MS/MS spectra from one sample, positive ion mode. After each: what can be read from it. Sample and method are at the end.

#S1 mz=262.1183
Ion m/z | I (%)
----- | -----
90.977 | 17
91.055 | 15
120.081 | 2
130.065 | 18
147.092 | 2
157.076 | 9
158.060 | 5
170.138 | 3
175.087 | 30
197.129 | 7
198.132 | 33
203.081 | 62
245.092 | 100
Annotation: The ion is C13H16N3O3+. RT = 138 s.
Peaks:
- 91.055 C7H7+
- 130.065 C9H8N+
- 157.076 C10H9N2+
- 158.060 C10H8NO+
- 175.087 C10H11N2O+
- 203.081 C11H11N2O2+
- 245.092 C13H13N2O3+

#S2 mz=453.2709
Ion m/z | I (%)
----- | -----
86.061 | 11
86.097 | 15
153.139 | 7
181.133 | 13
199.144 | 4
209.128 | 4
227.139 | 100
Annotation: The ion is C22H37N4O6+. Class: Carboxylic acids and derivatives. RT = 172 s.
Peaks:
- 86.061 C4H8NO+
- 86.097 C5H12N+
- 153.139 C9H17N2+
- 181.133 C10H17N2O+
- 199.144 C10H19N2O2+
- 227.139 C11H19N2O3+

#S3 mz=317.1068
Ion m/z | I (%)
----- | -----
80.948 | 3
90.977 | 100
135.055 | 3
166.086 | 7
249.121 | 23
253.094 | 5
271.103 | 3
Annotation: Not annotated. RT = 171 s

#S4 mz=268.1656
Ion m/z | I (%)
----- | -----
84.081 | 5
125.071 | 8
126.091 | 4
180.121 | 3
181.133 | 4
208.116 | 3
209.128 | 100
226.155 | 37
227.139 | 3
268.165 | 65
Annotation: The ion is C13H22N3O3+. Class: Carboxylic acids and derivatives. RT = 147 s.
Peaks:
- 84.081 C5H10N+
- 125.071 C6H9N2O+
- 209.128 C11H17N2O2+
- 226.155 C11H20N3O2+
- 268.165 precursor

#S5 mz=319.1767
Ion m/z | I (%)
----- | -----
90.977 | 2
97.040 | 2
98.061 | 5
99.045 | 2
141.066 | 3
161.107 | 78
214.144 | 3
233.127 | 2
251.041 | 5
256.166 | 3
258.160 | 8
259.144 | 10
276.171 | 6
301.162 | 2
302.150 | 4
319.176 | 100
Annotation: C16H23N4O3+; most likely C16H22N4O3 as [M+H]+. No structure assigned. RT = 152 s.
Peaks:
- 98.061 C5H8NO+
- 161.107 C10H13N2+
- 258.160 C15H20N3O+
- 259.144 C15H19N2O2+
- 276.171 C15H22N3O2+
- 302.150 C16H20N3O3+
- 319.176 precursor

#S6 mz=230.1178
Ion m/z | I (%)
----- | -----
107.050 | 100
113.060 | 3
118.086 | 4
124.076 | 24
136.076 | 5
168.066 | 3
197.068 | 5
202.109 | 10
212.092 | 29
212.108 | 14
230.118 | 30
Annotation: The ion is C14H16NO2+. RT = 165 s.
Peaks:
- 107.050 C7H7O+
- 124.076 C7H10NO+
- 136.076 C8H10NO+
- 212.108 C14H14NO+
- 230.118 precursor

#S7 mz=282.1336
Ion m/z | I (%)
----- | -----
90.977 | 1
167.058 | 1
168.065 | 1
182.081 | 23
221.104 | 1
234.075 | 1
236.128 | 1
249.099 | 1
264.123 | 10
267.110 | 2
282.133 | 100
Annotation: C14H20NO5+; most likely C14H19NO5 as [M+H]+. No structure assigned. RT = 151 s.
Peaks:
- 182.081 C9H12NO3+
- 236.128 C13H18NO3+
- 264.123 C14H18NO4+
- 282.133 precursor

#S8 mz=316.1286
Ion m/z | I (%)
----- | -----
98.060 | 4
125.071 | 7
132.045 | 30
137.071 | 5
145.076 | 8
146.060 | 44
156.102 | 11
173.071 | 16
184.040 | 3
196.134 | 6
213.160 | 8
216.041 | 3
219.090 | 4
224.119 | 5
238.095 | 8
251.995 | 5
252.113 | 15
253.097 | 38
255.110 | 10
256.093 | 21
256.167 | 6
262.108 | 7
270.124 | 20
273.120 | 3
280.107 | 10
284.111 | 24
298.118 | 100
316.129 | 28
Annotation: C16H18N3O4+; most likely C16H17N3O4 as [M+H]+. No structure assigned. RT = 186 s.
Peaks:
- 98.060 C5H8NO+
- 125.071 C6H9N2O+
- 132.045 C8H6NO+
- 137.071 C7H9N2O+
- 145.076 C9H9N2+
- 146.060 C9H8NO+
- 156.102 C8H14NO2+
- 173.071 C10H9N2O+
- 224.119 C14H14N3+
- 252.113 C15H14N3O+
- 253.097 C15H13N2O2+
- 262.108 C14H16NO4+
- 270.124 C15H16N3O2+
- 280.107 C16H14N3O2+
- 298.118 C16H16N3O3+
- 316.129 precursor
Chance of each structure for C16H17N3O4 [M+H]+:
- Asperochramide D, O=C1NC(CC2(O)C(=O)Nc3ccccc32)C(=O)N2CCCC12 34%
- O=C1C2CC3(O)c4cccc(O)c4NC3N2C(=O)C2CCCN12 (in silico) 3%
- none of these 63%

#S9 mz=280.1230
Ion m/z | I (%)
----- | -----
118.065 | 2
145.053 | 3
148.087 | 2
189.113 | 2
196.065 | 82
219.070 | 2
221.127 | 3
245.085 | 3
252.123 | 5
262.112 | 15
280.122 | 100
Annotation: C12H18N5OS+; most likely C12H17N5OS as [M+H]+. No structure assigned. RT = 189 s.
Peaks:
- 196.065 C7H10N5S+
- 262.112 C12H16N5S+
- 280.122 precursor
Chance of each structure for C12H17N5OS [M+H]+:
- CSc1nc(NCC=C(C)CO)c2c(ncn2C)n1 19%
- CSc1nc(NCC=C(C)CO)c2ncn(C)c2n1 (in silico) 6%
- CSc1nc(N(C)CC=C(C)CO)c2[nH]cnc2n1 (in silico) 4%
- none of these 71%

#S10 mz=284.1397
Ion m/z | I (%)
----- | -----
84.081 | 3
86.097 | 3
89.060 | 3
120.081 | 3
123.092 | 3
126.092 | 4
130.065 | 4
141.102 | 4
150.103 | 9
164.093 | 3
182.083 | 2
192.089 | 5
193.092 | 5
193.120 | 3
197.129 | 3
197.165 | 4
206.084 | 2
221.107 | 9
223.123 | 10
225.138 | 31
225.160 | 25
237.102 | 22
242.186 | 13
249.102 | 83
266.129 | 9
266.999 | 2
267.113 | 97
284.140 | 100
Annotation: The ion is C16H18N3O2+. RT = 185 s.
Peaks:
- 130.065 C9H8N+
- 141.102 C7H13N2O+
- 150.103 C8H12N3+
- 221.107 C15H13N2+
- 223.123 C15H15N2+
- 225.138 C15H17N2+
- 237.102 C15H13N2O+
- 249.102 C16H13N2O+
- 266.129 C16H16N3O+
- 267.113 C16H15N2O2+
- 284.140 precursor

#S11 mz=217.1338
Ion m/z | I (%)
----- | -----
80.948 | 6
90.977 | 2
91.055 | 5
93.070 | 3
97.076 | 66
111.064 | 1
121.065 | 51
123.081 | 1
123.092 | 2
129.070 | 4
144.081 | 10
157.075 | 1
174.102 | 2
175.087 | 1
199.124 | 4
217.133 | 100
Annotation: The ion is C13H17N2O+. RT = 159 s.
Peaks:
- 91.055 C7H7+
- 93.070 C7H9+
- 97.076 C5H9N2+
- 121.065 C8H9O+
- 129.070 C10H9+
- 144.081 C10H10N+
- 199.124 C13H15N2+
- 217.133 precursor

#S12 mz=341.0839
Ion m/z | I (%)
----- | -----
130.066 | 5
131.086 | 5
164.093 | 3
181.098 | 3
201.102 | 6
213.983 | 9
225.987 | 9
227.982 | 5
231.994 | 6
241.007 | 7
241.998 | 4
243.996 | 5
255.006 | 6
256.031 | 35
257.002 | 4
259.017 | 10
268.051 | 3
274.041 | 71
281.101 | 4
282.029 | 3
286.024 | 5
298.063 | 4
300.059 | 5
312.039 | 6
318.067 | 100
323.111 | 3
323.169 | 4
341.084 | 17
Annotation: Unassigned. RT = 177 s

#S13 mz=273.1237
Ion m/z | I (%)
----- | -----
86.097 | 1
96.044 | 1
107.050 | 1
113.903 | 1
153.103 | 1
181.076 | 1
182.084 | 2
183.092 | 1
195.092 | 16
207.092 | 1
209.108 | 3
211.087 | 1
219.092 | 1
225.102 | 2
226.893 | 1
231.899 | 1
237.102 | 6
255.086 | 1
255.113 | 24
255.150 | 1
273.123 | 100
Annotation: C15H17N2O3+; most likely C15H16N2O3 as [M+H]+. No structure assigned. Class: Harmala alkaloids. RT = 163 s.
Peaks:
- 96.044 C5H6NO+
- 183.092 C12H11N2+
- 195.092 C13H11N2+
- 207.092 C14H11N2+
- 209.108 C14H13N2+
- 211.087 C13H11N2O+
- 219.092 C15H11N2+
- 225.102 C14H13N2O+
- 237.102 C15H13N2O+
- 255.113 C15H15N2O2+
- 273.123 precursor
Chance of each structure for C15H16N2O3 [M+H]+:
- OCC(O)C(O)Cc1nccc2c1[nH]c1ccccc12 (in silico) 19%
- 4-(9H-Pyrido[3,4-b]indol-1-yl)-1,2,4-butanetriol, OCC(O)CC(O)c1nccc2c1[nH]c1ccccc12 4%
- none of these 77%

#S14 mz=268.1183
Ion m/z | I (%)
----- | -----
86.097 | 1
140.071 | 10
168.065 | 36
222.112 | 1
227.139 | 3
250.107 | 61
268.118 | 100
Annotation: C13H18NO5+; most likely C13H17NO5 as [M+H]+. No structure assigned. RT = 187 s.
Peaks:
- 140.071 C7H10NO2+
- 168.065 C8H10NO3+
- 250.107 C13H16NO4+
- 268.118 precursor

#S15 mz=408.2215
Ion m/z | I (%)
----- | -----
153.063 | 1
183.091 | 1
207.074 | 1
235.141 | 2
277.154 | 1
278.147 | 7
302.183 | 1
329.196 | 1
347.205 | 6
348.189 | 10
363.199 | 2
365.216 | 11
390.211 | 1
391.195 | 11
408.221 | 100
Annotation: C17H31N5NaO5+; most likely C17H31N5O5 as [M+Na]+. No structure assigned. Class: Carboxylic acids and derivatives. RT = 188 s.
Peaks:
- 153.063 C5H10N2NaO2+
- 183.091 C12H11N2+
- 207.074 C8H12N2NaO3+
- 329.196 C16H26N4NaO2+
- 347.205 C16H28N4NaO3+
- 348.189 C16H27N3NaO4+
- 363.199 C16H28N4NaO4+
- 365.216 C16H30N4NaO4+
- 390.211 C17H29N5NaO4+
- 391.195 C17H28N4NaO5+
- 408.221 precursor

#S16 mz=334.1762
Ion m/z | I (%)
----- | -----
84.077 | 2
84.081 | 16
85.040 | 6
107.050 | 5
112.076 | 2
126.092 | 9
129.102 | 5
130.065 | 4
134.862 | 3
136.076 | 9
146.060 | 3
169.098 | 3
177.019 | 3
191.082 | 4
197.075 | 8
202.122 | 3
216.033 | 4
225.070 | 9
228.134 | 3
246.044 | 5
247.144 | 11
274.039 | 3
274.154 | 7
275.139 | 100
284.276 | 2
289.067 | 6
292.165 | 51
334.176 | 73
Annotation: C17H24N3O4+; most likely C17H23N3O4 as [M+H]+. No structure assigned. Class: Carboxylic acids and derivatives. RT = 148 s.
Peaks:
- 84.081 C5H10N+
- 85.040 C3H5N2O+
- 107.050 C7H7O+
- 126.092 C7H12NO+
- 129.102 C6H13N2O+
- 130.065 C9H8N+
- 136.076 C8H10NO+
- 191.082 C10H11N2O2+
- 247.144 C14H19N2O2+
- 274.154 C15H20N3O2+
- 275.139 C15H19N2O3+
- 292.165 C15H22N3O3+
- 334.176 precursor

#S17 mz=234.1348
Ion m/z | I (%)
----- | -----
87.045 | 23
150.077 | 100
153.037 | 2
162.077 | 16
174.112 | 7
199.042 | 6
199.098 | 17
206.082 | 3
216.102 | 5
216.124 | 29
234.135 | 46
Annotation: C11H16N5O+; most likely C11H15N5O as [M+H]+. No structure assigned. Class: Imidazopyrimidines. RT = 161 s.
Peaks:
- 150.077 C6H8N5+
- 162.077 C7H8N5+
- 199.098 C11H11N4+
- 216.124 C11H14N5+
- 234.135 precursor
Chance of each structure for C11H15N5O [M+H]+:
- 2-methyl-4-[(9-methylpurin-6-yl)amino]but-2-en-1-ol, CC(=CCNc1ncnc2c1ncn2C)CO 30%
- 2-methyl-4-[(7-methylpurin-6-yl)amino]but-2-en-1-ol, CC(=CCNc1ncnc2ncn(C)c12)CO 4%
- CC(=CCNc1ncn(C)c2ncnc1-2)CO (in silico) 4%
- CC(=CCN(C)c1ncnc2nc[nH]c12)CO (in silico) 3%
- none of these 59%

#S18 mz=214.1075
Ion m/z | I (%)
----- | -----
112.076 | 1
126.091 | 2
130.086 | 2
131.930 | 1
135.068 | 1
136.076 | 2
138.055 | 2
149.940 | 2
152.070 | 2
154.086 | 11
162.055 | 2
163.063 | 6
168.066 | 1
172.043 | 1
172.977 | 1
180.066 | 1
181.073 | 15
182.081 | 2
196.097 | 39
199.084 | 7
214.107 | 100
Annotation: C10H16NO4+; most likely C10H15NO4 as [M+H]+. No structure assigned. RT = 162 s.
Peaks:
- 126.091 C7H12NO+
- 130.086 C6H12NO2+
- 136.076 C8H10NO+
- 138.055 C7H8NO2+
- 152.070 C8H10NO2+
- 154.086 C8H12NO2+
- 162.055 C9H8NO2+
- 163.063 C9H9NO2+•
- 181.073 C9H11NO3+•
- 182.081 C9H12NO3+
- 196.097 C10H14NO3+
- 199.084 C9H13NO4+•
- 214.107 precursor

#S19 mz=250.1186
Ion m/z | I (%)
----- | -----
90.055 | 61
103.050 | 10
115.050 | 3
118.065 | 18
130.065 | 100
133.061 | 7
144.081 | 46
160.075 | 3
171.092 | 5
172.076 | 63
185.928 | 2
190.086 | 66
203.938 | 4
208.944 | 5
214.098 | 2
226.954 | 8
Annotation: C12H16N3O3+; most likely C12H15N3O3 as [M+H]+. No structure assigned. Class: Indoles and derivatives. RT = 145 s.
Peaks:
- 90.055 C3H8NO2+
- 103.050 C3H7N2O2+
- 118.065 C8H8N+
- 130.065 C9H8N+
- 133.061 C4H9N2O3+
- 144.081 C10H10N+
- 171.092 C11H11N2+
- 172.076 C11H10NO+
- 190.086 C11H12NO2+

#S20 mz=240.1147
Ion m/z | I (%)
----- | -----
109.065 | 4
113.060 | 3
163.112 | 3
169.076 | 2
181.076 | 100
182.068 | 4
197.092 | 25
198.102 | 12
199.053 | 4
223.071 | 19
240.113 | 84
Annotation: C14H14N3O+; most likely C14H13N3O as [M+H]+. No structure assigned. RT = 168 s.
Peaks:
- 181.076 C12H9N2+
- 198.102 C12H12N3+
- 240.113 precursor
Chance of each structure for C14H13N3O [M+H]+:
- CC(=O)NCc1nccc2c1[nH]c1ccccc12 (in silico) 10%
- N-(4-quinoxalin-6-ylbut-3-ynyl)acetamide, CC(=O)NCCC#Cc1ccc2nccnc2c1 5%
- N-(4-quinoxalin-2-ylbut-3-ynyl)acetamide, CC(=O)NCCC#Cc1cnc2ccccc2n1 4%
- none of these 81%

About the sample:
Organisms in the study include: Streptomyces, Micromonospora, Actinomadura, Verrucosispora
MS platform: Q Exactive
Material: bacterial culture crude extract
Strain: PTE-034
Medium: medium A1
Time: 7 days
Method: Q Exactive, C18, positive mode
Extract: ethyl acetate
Dataset: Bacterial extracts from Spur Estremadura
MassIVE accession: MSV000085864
